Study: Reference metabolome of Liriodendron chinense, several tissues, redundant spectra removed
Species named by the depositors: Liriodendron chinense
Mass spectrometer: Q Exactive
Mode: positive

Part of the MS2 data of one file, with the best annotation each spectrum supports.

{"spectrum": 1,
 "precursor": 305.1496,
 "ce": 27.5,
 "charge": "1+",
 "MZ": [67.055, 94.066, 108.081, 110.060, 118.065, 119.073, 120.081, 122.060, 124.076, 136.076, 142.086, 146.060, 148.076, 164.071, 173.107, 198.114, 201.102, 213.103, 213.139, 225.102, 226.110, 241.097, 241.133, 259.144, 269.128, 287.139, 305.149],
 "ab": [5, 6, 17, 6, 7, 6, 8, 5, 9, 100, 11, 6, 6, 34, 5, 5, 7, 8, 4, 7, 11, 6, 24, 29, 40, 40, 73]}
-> C16H21N2O4+; most likely C16H20N2O4 as [M+H]+. No structure assigned. Confidence 0.86.
Peaks: m/z 67.055 C5H7+ | m/z 94.066 C6H8N+ | m/z 108.081 C7H10N+ | m/z 110.060 C6H8NO+ | m/z 118.065 C8H8N+ | m/z 120.081 C8H10N+ | m/z 122.060 C7H8NO+ | m/z 124.076 C7H10NO+ | m/z 136.076 C8H10NO+ | m/z 142.086 C7H12NO2+ | m/z 146.060 C9H8NO+ | m/z 148.076 C9H10NO+ | m/z 164.071 C9H10NO2+ | m/z 173.107 C11H13N2+ | m/z 201.102 C12H13N2O+ | m/z 213.103 C13H13N2O+ (loss of C3H8O3) | m/z 213.139 C14H17N2+ (loss of C2H4O4) | m/z 225.102 C14H13N2O+ (loss of C2H8O3) | m/z 226.110 C14H14N2O+• | m/z 241.097 C14H13N2O2+ (loss of C2H8O2) | m/z 241.133 C15H17N2O+ (loss of CH2O2 + H2O) | m/z 259.144 C15H19N2O2+ (loss of CH2O2) | m/z 269.128 C16H17N2O2+ (loss of 2 H2O) | m/z 287.139 C16H19N2O3+ (loss of H2O) | m/z 305.149 precursor

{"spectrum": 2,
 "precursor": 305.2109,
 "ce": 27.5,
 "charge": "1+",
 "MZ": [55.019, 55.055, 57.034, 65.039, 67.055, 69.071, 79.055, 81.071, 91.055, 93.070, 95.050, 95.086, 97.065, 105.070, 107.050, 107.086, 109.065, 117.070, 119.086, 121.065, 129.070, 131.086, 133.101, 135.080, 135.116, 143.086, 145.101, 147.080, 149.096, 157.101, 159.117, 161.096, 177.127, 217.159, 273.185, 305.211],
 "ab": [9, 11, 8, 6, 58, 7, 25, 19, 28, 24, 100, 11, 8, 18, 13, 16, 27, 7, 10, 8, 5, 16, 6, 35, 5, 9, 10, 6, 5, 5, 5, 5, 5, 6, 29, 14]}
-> The ion is C19H29O3+. Confidence 1.00.
Peaks: m/z 55.019 C3H3O+ | m/z 55.055 C4H7+ | m/z 57.034 C3H5O+ | m/z 65.039 C5H5+ | m/z 67.055 C5H7+ | m/z 69.071 C5H9+ | m/z 79.055 C6H7+ | m/z 81.071 C6H9+ | m/z 91.055 C7H7+ | m/z 93.070 C7H9+ | m/z 95.050 C6H7O+ | m/z 95.086 C7H11+ | m/z 97.065 C6H9O+ | m/z 105.070 C8H9+ | m/z 107.050 C7H7O+ | m/z 107.086 C8H11+ | m/z 109.065 C7H9O+ | m/z 117.070 C9H9+ | m/z 119.086 C9H11+ | m/z 121.065 C8H9O+ | m/z 129.070 C10H9+ | m/z 131.086 C10H11+ | m/z 133.101 C10H13+ | m/z 135.080 C9H11O+ | m/z 135.116 C10H15+ | m/z 143.086 C11H11+ | m/z 145.101 C11H13+ | m/z 147.080 C10H11O+ | m/z 149.096 C10H13O+ | m/z 157.101 C12H13+ | m/z 159.117 C12H15+ | m/z 161.096 C11H13O+ | m/z 177.127 C12H17O+ | m/z 217.159 C15H21O+ (loss of C4H8O2) | m/z 273.185 C18H25O2+ (loss of CH4O) | m/z 305.211 precursor

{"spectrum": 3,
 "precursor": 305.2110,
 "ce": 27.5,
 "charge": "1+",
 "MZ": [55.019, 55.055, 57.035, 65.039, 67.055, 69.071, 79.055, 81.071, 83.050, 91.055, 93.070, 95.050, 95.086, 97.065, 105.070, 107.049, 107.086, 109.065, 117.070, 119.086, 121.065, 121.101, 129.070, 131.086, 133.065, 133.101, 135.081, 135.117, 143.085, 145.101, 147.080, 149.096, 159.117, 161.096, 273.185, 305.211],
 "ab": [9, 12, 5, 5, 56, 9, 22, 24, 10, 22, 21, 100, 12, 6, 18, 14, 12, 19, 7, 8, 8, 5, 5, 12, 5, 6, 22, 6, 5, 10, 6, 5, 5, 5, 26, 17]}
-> The ion is C19H29O3+. Confidence 1.00.
Peaks: m/z 55.019 C3H3O+ | m/z 55.055 C4H7+ | m/z 57.035 C3H5O+ | m/z 65.039 C5H5+ | m/z 67.055 C5H7+ | m/z 69.071 C5H9+ | m/z 79.055 C6H7+ | m/z 81.071 C6H9+ | m/z 83.050 C5H7O+ | m/z 91.055 C7H7+ | m/z 93.070 C7H9+ | m/z 95.050 C6H7O+ | m/z 95.086 C7H11+ | m/z 97.065 C6H9O+ | m/z 105.070 C8H9+ | m/z 107.049 C7H7O+ | m/z 107.086 C8H11+ | m/z 109.065 C7H9O+ | m/z 117.070 C9H9+ | m/z 119.086 C9H11+ | m/z 121.065 C8H9O+ | m/z 121.101 C9H13+ | m/z 129.070 C10H9+ | m/z 131.086 C10H11+ | m/z 133.065 C9H9O+ | m/z 133.101 C10H13+ | m/z 135.081 C9H11O+ | m/z 135.117 C10H15+ | m/z 143.085 C11H11+ | m/z 145.101 C11H13+ | m/z 147.080 C10H11O+ | m/z 149.096 C10H13O+ | m/z 159.117 C12H15+ | m/z 161.096 C11H13O+ | m/z 273.185 C18H25O2+ (loss of CH4O) | m/z 305.211 precursor

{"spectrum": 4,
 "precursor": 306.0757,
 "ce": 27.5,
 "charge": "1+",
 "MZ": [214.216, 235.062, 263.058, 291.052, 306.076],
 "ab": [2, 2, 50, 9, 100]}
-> C18H12NO4+; most likely C18H11NO4 as [M+H]+. No structure assigned. Confidence 0.91.
Peaks: m/z 263.058 C16H9NO3+• | m/z 291.052 C17H9NO4+• | m/z 306.076 precursor

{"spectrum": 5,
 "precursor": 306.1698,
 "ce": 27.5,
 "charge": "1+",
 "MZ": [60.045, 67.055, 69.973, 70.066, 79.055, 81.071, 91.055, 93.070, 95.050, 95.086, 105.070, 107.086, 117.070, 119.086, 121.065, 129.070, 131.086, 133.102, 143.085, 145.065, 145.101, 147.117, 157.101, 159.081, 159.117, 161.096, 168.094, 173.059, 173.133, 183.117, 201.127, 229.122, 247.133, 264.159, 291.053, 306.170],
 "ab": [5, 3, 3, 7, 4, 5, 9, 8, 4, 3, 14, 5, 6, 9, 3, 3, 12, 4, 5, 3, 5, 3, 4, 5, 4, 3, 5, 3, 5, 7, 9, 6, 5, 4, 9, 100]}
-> The ion is C17H24NO4+. Confidence 0.99.
Peaks: m/z 67.055 C5H7+ | m/z 79.055 C6H7+ | m/z 81.071 C6H9+ | m/z 91.055 C7H7+ | m/z 93.070 C7H9+ | m/z 95.050 C6H7O+ | m/z 95.086 C7H11+ | m/z 105.070 C8H9+ | m/z 107.086 C8H11+ | m/z 117.070 C9H9+ | m/z 119.086 C9H11+ | m/z 121.065 C8H9O+ | m/z 129.070 C10H9+ | m/z 131.086 C10H11+ | m/z 133.102 C10H13+ | m/z 143.085 C11H11+ | m/z 145.065 C10H9O+ | m/z 145.101 C11H13+ | m/z 147.117 C11H15+ | m/z 157.101 C12H13+ | m/z 159.081 C11H11O+ | m/z 159.117 C12H15+ | m/z 161.096 C11H13O+ | m/z 168.094 C13H12+• | m/z 173.059 C11H9O2+ | m/z 173.133 C13H17+ | m/z 183.117 C14H15+ | m/z 201.127 C14H17O+ | m/z 229.122 C15H17O2+ (loss of C2H7NO2) | m/z 247.133 C15H19O3+ (loss of C2H5NO) | m/z 264.159 C15H22NO3+ (loss of C2H2O) | m/z 306.170 precursor

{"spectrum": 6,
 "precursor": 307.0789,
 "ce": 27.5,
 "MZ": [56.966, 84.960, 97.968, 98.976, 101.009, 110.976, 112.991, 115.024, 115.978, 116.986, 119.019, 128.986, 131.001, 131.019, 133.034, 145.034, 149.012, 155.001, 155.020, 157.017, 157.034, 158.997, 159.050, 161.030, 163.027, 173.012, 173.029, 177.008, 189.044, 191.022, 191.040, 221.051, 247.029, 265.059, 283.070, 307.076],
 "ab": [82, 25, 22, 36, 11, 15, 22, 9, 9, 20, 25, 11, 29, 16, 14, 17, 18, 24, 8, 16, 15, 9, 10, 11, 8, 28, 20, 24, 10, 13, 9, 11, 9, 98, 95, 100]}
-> Unassigned.

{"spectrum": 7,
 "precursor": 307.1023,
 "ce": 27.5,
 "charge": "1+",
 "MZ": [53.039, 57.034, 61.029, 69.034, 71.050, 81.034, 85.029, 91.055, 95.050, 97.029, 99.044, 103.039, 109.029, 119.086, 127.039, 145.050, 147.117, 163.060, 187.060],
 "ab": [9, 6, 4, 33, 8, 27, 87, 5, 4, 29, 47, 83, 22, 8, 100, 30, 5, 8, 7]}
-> The ion is C12H19O9+. Confidence 1.00.
Peaks: m/z 53.039 C4H5+ | m/z 57.034 C3H5O+ | m/z 61.029 C2H5O2+ | m/z 69.034 C4H5O+ | m/z 71.050 C4H7O+ | m/z 81.034 C5H5O+ | m/z 85.029 C4H5O2+ | m/z 91.055 C7H7+ | m/z 95.050 C6H7O+ | m/z 97.029 C5H5O2+ | m/z 99.044 C5H7O2+ | m/z 103.039 C4H7O3+ | m/z 109.029 C6H5O2+ | m/z 119.086 C9H11+ | m/z 127.039 C6H7O3+ | m/z 145.050 C6H9O4+ | m/z 163.060 C6H11O5+ | m/z 187.060 C8H11O5+
Candidates, with the chance of each: CC(O)(CC(=O)O)CC(=O)OCC1OC(O)C(O)C(O)C1O as [M+H-H2O]+, p=30% | OCC1=CC(O)C(O)C(OC2C(CO)OC(O)C(O)C2O)O1 as [M+H-H2O]+, p=4% | CC(=O)OCC1OC(OC2COC(=O)C2)C(O)C(O)C1O as [M+H]+ (in silico), p=4% | something else, p=62%

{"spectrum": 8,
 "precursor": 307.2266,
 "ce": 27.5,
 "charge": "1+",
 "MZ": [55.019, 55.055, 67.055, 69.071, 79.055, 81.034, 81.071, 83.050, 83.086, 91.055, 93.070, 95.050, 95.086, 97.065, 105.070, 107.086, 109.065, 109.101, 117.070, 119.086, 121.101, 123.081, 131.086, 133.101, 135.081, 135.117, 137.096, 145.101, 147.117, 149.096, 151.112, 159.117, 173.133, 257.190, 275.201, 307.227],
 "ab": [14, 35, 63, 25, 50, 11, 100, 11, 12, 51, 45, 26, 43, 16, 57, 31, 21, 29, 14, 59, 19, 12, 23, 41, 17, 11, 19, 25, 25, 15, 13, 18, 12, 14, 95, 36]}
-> The ion is C19H31O3+. Confidence 1.00.
Peaks: m/z 55.019 C3H3O+ | m/z 55.055 C4H7+ | m/z 67.055 C5H7+ | m/z 69.071 C5H9+ | m/z 79.055 C6H7+ | m/z 81.034 C5H5O+ | m/z 81.071 C6H9+ | m/z 83.050 C5H7O+ | m/z 83.086 C6H11+ | m/z 91.055 C7H7+ | m/z 93.070 C7H9+ | m/z 95.050 C6H7O+ | m/z 95.086 C7H11+ | m/z 97.065 C6H9O+ | m/z 105.070 C8H9+ | m/z 107.086 C8H11+ | m/z 109.065 C7H9O+ | m/z 109.101 C8H13+ | m/z 117.070 C9H9+ | m/z 119.086 C9H11+ | m/z 121.101 C9H13+ | m/z 123.081 C8H11O+ | m/z 131.086 C10H11+ | m/z 133.101 C10H13+ | m/z 135.081 C9H11O+ | m/z 135.117 C10H15+ | m/z 137.096 C9H13O+ | m/z 145.101 C11H13+ | m/z 147.117 C11H15+ | m/z 149.096 C10H13O+ | m/z 151.112 C10H15O+ | m/z 159.117 C12H15+ | m/z 173.133 C13H17+ | m/z 257.190 C18H25O+ (loss of CH6O2) | m/z 275.201 C18H27O2+ (loss of CH4O) | m/z 307.227 precursor
Candidates for C19H30O3 [M+H]+, with the chance of each: CCC=CCC1C(=O)C=CC1CCCCCCCC(=O)OC, p=10% | something else, p=90%

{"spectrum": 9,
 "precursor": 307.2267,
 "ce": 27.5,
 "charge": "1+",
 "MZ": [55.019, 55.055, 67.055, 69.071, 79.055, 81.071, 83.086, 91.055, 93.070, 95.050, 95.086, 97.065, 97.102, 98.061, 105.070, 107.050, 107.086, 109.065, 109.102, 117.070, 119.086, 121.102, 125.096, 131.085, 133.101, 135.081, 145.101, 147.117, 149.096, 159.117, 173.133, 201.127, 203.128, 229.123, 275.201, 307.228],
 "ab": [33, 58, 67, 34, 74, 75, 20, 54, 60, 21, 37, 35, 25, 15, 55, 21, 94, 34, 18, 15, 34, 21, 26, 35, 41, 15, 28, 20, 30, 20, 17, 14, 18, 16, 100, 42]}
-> The ion is C19H31O3+. Confidence 1.00.
Peaks: m/z 55.019 C3H3O+ | m/z 55.055 C4H7+ | m/z 67.055 C5H7+ | m/z 69.071 C5H9+ | m/z 79.055 C6H7+ | m/z 81.071 C6H9+ | m/z 83.086 C6H11+ | m/z 91.055 C7H7+ | m/z 93.070 C7H9+ | m/z 95.050 C6H7O+ | m/z 95.086 C7H11+ | m/z 97.065 C6H9O+ | m/z 97.102 C7H13+ | m/z 105.070 C8H9+ | m/z 107.050 C7H7O+ | m/z 107.086 C8H11+ | m/z 109.065 C7H9O+ | m/z 109.102 C8H13+ | m/z 117.070 C9H9+ | m/z 119.086 C9H11+ | m/z 121.102 C9H13+ | m/z 125.096 C8H13O+ | m/z 131.085 C10H11+ | m/z 133.101 C10H13+ | m/z 135.081 C9H11O+ | m/z 145.101 C11H13+ | m/z 147.117 C11H15+ | m/z 149.096 C10H13O+ | m/z 159.117 C12H15+ | m/z 173.133 C13H17+ | m/z 275.201 C18H27O2+ (loss of CH4O) | m/z 307.228 precursor

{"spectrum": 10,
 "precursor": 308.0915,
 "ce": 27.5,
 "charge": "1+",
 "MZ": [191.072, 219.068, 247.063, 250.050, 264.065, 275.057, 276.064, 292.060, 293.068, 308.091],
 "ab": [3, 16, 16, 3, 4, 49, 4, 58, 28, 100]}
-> C18H14NO4+; most likely C18H13NO4 as [M+H]+. No structure assigned. Confidence 1.00.
Peaks: m/z 219.068 C15H9NO+• | m/z 247.063 C16H9NO2+• | m/z 250.050 C15H8NO3+ (loss of C3H6O) | m/z 264.065 C16H10NO3+ (loss of C2H4O) | m/z 275.057 C17H9NO3+• | m/z 292.060 C17H10NO4+ (loss of CH4) | m/z 293.068 C17H11NO4+• | m/z 308.091 precursor
Candidates for C18H13NO4 [M+H]+, with the chance of each: COc1cc2cc[nH]c3c4c(c(=O)c(c1OC)c2-3)=CC(=O)C=C4, p=29% | Norcepharadione B, COc1cc2c3c(cc4ccccc4c3c1OC)NC(=O)C2=O, p=9% | 4,5-dimethoxy-3H-naphtho[1,2-g]indole-1,2-dione, COc1c(OC)c2c3c(ccc2c2ccccc12)C(=O)C(=O)N3, p=3% | something else, p=59%

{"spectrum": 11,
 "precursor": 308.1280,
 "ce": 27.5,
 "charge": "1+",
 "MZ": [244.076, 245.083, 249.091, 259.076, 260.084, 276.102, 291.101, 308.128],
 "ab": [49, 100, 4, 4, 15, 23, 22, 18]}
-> The ion is C19H18NO3+. Confidence 0.98.
Peaks: m/z 244.076 C17H10NO+ (loss of C2H8O2) | m/z 245.083 C17H11NO+• | m/z 249.091 C17H13O2+ (loss of C2H5NO) | m/z 259.076 C18H11O2+ (loss of CH7NO) | m/z 260.084 C18H12O2+• | m/z 276.102 C18H14NO2+ (loss of CH4O) | m/z 291.101 C19H15O3+ (loss of NH3) | m/z 308.128 precursor

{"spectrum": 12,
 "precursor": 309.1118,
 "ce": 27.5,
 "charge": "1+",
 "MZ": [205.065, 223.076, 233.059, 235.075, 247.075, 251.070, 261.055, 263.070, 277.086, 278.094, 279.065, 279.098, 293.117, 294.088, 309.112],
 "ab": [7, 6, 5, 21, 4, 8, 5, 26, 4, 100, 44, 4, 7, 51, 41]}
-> The ion is C19H17O4+. Confidence 1.00.
Peaks: m/z 205.065 C15H9O+ | m/z 223.076 C15H11O2+ (loss of C4H6O2) | m/z 233.059 C16H9O2+ (loss of C3H8O2) | m/z 235.075 C16H11O2+ (loss of C3H6O2) | m/z 247.075 C17H11O2+ (loss of C2H6O2) | m/z 251.070 C16H11O3+ (loss of C3H6O) | m/z 261.055 C17H9O3+ (loss of C2H8O) | m/z 263.070 C17H11O3+ (loss of C2H6O) | m/z 277.086 C18H13O3+ (loss of CH4O) | m/z 278.094 C18H14O3+• | m/z 279.065 C17H11O4+ (loss of C2H6) | m/z 294.088 C18H14O4+• | m/z 309.112 precursor

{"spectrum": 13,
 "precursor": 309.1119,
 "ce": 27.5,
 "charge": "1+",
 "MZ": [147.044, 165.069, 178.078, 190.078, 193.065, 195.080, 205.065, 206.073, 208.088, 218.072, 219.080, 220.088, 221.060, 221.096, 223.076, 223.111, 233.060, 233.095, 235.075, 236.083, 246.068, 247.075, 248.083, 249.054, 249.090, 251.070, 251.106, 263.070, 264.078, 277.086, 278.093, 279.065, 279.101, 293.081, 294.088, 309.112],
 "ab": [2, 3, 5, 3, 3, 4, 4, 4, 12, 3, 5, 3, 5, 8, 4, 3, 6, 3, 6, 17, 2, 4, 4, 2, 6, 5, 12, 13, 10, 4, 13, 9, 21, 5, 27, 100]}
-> The ion is C19H17O4+. Confidence 0.99.
Peaks: m/z 147.044 C9H7O2+ | m/z 165.069 C13H9+ | m/z 178.078 C14H10+• | m/z 190.078 C15H10+• | m/z 193.065 C14H9O+ | m/z 195.080 C14H11O+ | m/z 205.065 C15H9O+ | m/z 206.073 C15H10O+• | m/z 208.088 C15H12O+• | m/z 218.072 C16H10O+• | m/z 219.080 C16H11O+ (loss of C3H6O3) | m/z 220.088 C16H12O+• | m/z 221.060 C15H9O2+ (loss of C4H8O2) | m/z 221.096 C16H13O+ (loss of C3H4O3) | m/z 223.076 C15H11O2+ (loss of C4H6O2) | m/z 233.060 C16H9O2+ (loss of C3H8O2) | m/z 233.095 C17H13O+ (loss of C2H4O3) | m/z 235.075 C16H11O2+ (loss of C3H6O2) | m/z 236.083 C16H12O2+• | m/z 247.075 C17H11O2+ (loss of C2H6O2) | m/z 248.083 C17H12O2+• | m/z 249.054 C16H9O3+ (loss of C3H8O) | m/z 249.090 C17H13O2+ (loss of C2H4O2) | m/z 251.070 C16H11O3+ (loss of C3H6O) | m/z 251.106 C17H15O2+ (loss of C2H2O2) | m/z 263.070 C17H11O3+ (loss of C2H6O) | m/z 264.078 C17H12O3+• | m/z 277.086 C18H13O3+ (loss of CH4O) | m/z 278.093 C18H14O3+• | m/z 279.065 C17H11O4+ (loss of C2H6) | m/z 279.101 C18H15O3+ (loss of CH2O) | m/z 293.081 C18H13O4+ (loss of CH4) | m/z 294.088 C18H14O4+• | m/z 309.112 precursor

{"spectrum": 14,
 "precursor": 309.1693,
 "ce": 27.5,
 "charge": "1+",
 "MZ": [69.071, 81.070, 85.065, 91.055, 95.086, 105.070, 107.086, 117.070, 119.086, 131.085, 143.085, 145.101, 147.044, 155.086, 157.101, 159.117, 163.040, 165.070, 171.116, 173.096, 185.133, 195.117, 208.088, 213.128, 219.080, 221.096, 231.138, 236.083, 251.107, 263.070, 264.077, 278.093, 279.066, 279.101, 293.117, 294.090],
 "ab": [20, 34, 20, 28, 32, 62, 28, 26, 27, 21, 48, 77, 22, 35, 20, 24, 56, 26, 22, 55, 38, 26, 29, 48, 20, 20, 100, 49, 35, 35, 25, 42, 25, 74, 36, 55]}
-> The ion is C17H25O5+. Confidence 0.97.
Peaks: m/z 69.071 C5H9+ | m/z 81.070 C6H9+ | m/z 85.065 C5H9O+ | m/z 91.055 C7H7+ | m/z 95.086 C7H11+ | m/z 105.070 C8H9+ | m/z 107.086 C8H11+ | m/z 117.070 C9H9+ | m/z 119.086 C9H11+ | m/z 131.085 C10H11+ | m/z 143.085 C11H11+ | m/z 145.101 C11H13+ | m/z 147.044 C9H7O2+ | m/z 155.086 C12H11+ | m/z 157.101 C12H13+ | m/z 159.117 C12H15+ | m/z 163.040 C9H7O3+ | m/z 165.070 C13H9+ | m/z 171.116 C13H15+ | m/z 173.096 C12H13O+ | m/z 185.133 C14H17+ | m/z 195.117 C15H15+ | m/z 208.088 C15H12O+• | m/z 213.128 C15H17O+ (loss of C2H8O4) | m/z 221.096 C16H13O+ (loss of CH12O4) | m/z 231.138 C15H19O2+ (loss of C2H6O3)

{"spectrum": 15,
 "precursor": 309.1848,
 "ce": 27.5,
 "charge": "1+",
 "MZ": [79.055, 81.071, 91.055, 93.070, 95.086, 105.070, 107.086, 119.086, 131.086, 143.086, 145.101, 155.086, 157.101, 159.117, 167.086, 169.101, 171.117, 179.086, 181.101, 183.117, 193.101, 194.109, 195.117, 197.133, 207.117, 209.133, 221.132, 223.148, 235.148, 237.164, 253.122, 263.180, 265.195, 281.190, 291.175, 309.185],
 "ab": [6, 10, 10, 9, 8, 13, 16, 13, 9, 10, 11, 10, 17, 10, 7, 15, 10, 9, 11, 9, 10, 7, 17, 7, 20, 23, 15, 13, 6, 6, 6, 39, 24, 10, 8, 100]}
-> The ion is C21H25O2+. Confidence 1.00.
Peaks: m/z 79.055 C6H7+ | m/z 81.071 C6H9+ | m/z 91.055 C7H7+ | m/z 93.070 C7H9+ | m/z 95.086 C7H11+ | m/z 105.070 C8H9+ | m/z 107.086 C8H11+ | m/z 119.086 C9H11+ | m/z 131.086 C10H11+ | m/z 143.086 C11H11+ | m/z 145.101 C11H13+ | m/z 155.086 C12H11+ | m/z 157.101 C12H13+ | m/z 159.117 C12H15+ | m/z 167.086 C13H11+ | m/z 169.101 C13H13+ | m/z 171.117 C13H15+ | m/z 179.086 C14H11+ | m/z 181.101 C14H13+ | m/z 183.117 C14H15+ | m/z 193.101 C15H13+ | m/z 194.109 C15H14+• | m/z 195.117 C15H15+ | m/z 197.133 C15H17+ | m/z 207.117 C16H15+ | m/z 209.133 C16H17+ | m/z 221.132 C17H17+ (loss of C4H8O2) | m/z 223.148 C17H19+ (loss of C4H6O2) | m/z 235.148 C18H19+ (loss of C3H6O2) | m/z 237.164 C18H21+ (loss of C3H4O2) | m/z 253.122 C17H17O2+ (loss of C4H8) | m/z 263.180 C20H23+ (loss of CH2O2) | m/z 265.195 C20H25+ (loss of CO2) | m/z 281.190 C20H25O+ (loss of CO) | m/z 291.175 C21H23O+ (loss of H2O) | m/z 309.185 precursor

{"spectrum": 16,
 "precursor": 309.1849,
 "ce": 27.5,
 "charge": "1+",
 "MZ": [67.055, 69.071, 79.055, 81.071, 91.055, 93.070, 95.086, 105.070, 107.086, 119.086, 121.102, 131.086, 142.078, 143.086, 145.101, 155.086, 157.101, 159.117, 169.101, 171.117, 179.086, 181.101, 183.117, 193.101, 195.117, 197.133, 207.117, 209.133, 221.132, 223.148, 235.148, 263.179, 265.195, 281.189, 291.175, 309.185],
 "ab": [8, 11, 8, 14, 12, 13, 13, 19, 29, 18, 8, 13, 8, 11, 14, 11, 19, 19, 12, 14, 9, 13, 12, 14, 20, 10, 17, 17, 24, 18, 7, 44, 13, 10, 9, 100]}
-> The ion is C21H25O2+. Confidence 1.00.
Peaks: m/z 67.055 C5H7+ | m/z 69.071 C5H9+ | m/z 79.055 C6H7+ | m/z 81.071 C6H9+ | m/z 91.055 C7H7+ | m/z 93.070 C7H9+ | m/z 95.086 C7H11+ | m/z 105.070 C8H9+ | m/z 107.086 C8H11+ | m/z 119.086 C9H11+ | m/z 121.102 C9H13+ | m/z 131.086 C10H11+ | m/z 142.078 C11H10+• | m/z 143.086 C11H11+ | m/z 145.101 C11H13+ | m/z 155.086 C12H11+ | m/z 157.101 C12H13+ | m/z 159.117 C12H15+ | m/z 169.101 C13H13+ | m/z 171.117 C13H15+ | m/z 179.086 C14H11+ | m/z 181.101 C14H13+ | m/z 183.117 C14H15+ | m/z 193.101 C15H13+ | m/z 195.117 C15H15+ | m/z 197.133 C15H17+ | m/z 207.117 C16H15+ | m/z 209.133 C16H17+ | m/z 221.132 C17H17+ (loss of C4H8O2) | m/z 223.148 C17H19+ (loss of C4H6O2) | m/z 235.148 C18H19+ (loss of C3H6O2) | m/z 263.179 C20H23+ (loss of CH2O2) | m/z 265.195 C20H25+ (loss of CO2) | m/z 281.189 C20H25O+ (loss of CO) | m/z 291.175 C21H23O+ (loss of H2O) | m/z 309.185 precursor

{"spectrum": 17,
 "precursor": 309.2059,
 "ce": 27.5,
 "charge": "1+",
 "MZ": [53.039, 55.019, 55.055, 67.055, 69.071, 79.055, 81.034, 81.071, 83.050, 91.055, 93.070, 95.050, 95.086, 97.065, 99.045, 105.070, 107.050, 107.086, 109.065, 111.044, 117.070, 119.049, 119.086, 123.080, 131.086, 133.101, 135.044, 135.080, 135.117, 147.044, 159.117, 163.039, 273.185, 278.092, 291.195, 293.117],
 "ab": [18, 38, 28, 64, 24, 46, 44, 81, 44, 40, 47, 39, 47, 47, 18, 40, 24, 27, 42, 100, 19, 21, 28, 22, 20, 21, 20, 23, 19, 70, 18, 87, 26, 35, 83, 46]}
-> The ion is C18H29O4+. Confidence 1.00.
Peaks: m/z 53.039 C4H5+ | m/z 55.019 C3H3O+ | m/z 55.055 C4H7+ | m/z 67.055 C5H7+ | m/z 69.071 C5H9+ | m/z 79.055 C6H7+ | m/z 81.034 C5H5O+ | m/z 81.071 C6H9+ | m/z 83.050 C5H7O+ | m/z 91.055 C7H7+ | m/z 93.070 C7H9+ | m/z 95.050 C6H7O+ | m/z 95.086 C7H11+ | m/z 97.065 C6H9O+ | m/z 99.045 C5H7O2+ | m/z 105.070 C8H9+ | m/z 107.050 C7H7O+ | m/z 107.086 C8H11+ | m/z 109.065 C7H9O+ | m/z 111.044 C6H7O2+ | m/z 117.070 C9H9+ | m/z 119.049 C8H7O+ | m/z 119.086 C9H11+ | m/z 123.080 C8H11O+ | m/z 131.086 C10H11+ | m/z 133.101 C10H13+ | m/z 135.044 C8H7O2+ | m/z 135.080 C9H11O+ | m/z 135.117 C10H15+ | m/z 147.044 C9H7O2+ | m/z 159.117 C12H15+ | m/z 163.039 C9H7O3+ | m/z 273.185 C18H25O2+ (loss of 2 H2O) | m/z 291.195 C18H27O3+ (loss of H2O)

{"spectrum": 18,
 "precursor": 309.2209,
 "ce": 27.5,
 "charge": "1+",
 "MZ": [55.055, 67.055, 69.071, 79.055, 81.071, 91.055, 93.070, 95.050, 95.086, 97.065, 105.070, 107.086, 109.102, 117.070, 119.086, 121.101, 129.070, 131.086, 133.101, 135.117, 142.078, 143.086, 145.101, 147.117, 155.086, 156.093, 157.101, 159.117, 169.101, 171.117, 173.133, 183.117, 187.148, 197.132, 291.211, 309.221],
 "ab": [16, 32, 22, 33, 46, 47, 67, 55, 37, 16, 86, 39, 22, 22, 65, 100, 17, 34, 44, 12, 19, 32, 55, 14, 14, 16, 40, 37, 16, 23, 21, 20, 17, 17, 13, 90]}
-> The ion is C22H29O+. Confidence 0.97.
Peaks: m/z 55.055 C4H7+ | m/z 67.055 C5H7+ | m/z 69.071 C5H9+ | m/z 79.055 C6H7+ | m/z 81.071 C6H9+ | m/z 91.055 C7H7+ | m/z 93.070 C7H9+ | m/z 95.050 C6H7O+ | m/z 95.086 C7H11+ | m/z 97.065 C6H9O+ | m/z 105.070 C8H9+ | m/z 107.086 C8H11+ | m/z 109.102 C8H13+ | m/z 117.070 C9H9+ | m/z 119.086 C9H11+ | m/z 121.101 C9H13+ | m/z 129.070 C10H9+ | m/z 131.086 C10H11+ | m/z 133.101 C10H13+ | m/z 135.117 C10H15+ | m/z 142.078 C11H10+• | m/z 143.086 C11H11+ | m/z 145.101 C11H13+ | m/z 147.117 C11H15+ | m/z 155.086 C12H11+ | m/z 156.093 C12H12+• | m/z 157.101 C12H13+ | m/z 159.117 C12H15+ | m/z 169.101 C13H13+ | m/z 171.117 C13H15+ | m/z 173.133 C13H17+ | m/z 183.117 C14H15+ | m/z 187.148 C14H19+ | m/z 197.132 C15H17+ | m/z 291.211 C22H27+ (loss of H2O) | m/z 309.221 precursor
